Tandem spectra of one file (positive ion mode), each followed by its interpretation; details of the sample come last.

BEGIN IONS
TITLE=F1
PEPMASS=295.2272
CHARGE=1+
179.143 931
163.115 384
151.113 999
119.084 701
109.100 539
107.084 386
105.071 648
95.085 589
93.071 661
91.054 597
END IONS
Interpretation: Ion formula C18H31O3+; adduct and structure open. RT 6.8 min.
Peaks:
- 91.054 C7H7+
- 93.071 C7H9+
- 95.085 C7H11+
- 105.071 C8H9+ (C10H22O3 lost)
- 107.084 C8H11+ (C10H20O3 lost)
- 109.100 C8H13+ (C10H18O3 lost)
- 151.113 C10H15O+ (C8H16O2 lost)
- 179.143 C12H19O+ (C6H12O2 lost)

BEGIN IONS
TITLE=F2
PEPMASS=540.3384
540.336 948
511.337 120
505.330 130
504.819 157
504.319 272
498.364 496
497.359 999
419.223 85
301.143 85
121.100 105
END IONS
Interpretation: No annotation. RT 7.1 min.

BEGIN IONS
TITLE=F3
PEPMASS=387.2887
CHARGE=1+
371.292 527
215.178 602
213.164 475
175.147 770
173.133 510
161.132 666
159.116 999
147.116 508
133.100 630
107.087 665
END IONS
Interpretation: Ion formula C25H39O3+; adduct and structure open. Likely class: Steroids and steroid derivatives. RT 7.1 min.
Peaks:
- 107.087 C8H11+
- 147.116 C11H15+
- 159.116 C12H15+
- 161.132 C12H17+
- 173.133 C13H17+
- 175.147 C13H19+
- 213.164 C16H21+ (C9H18O3 lost)
- 215.178 C16H23+ (C9H16O3 lost)

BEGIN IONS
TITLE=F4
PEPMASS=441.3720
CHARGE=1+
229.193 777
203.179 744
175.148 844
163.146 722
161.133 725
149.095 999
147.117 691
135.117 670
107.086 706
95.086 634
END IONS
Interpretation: Ion formula C30H49O2+; adduct and structure open. Likely class: Prenol lipids. RT 7.3 min.
Peaks:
- 95.086 C7H11+
- 107.086 C8H11+
- 135.117 C10H15+
- 147.117 C11H15+
- 149.095 C10H13O+
- 161.133 C12H17+
- 175.148 C13H19+
- 203.179 C15H23+

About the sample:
Organism or sample type: Mus musculus
Mass spectrometer: maXis
Study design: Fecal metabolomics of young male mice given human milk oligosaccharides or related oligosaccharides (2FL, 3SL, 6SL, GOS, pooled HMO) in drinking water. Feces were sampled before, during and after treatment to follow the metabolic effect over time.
Material: feces
Method: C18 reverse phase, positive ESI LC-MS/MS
Time: d1 before treatment
Treatment stage: Pre-treatment
Treatment: 2FL in drinking water
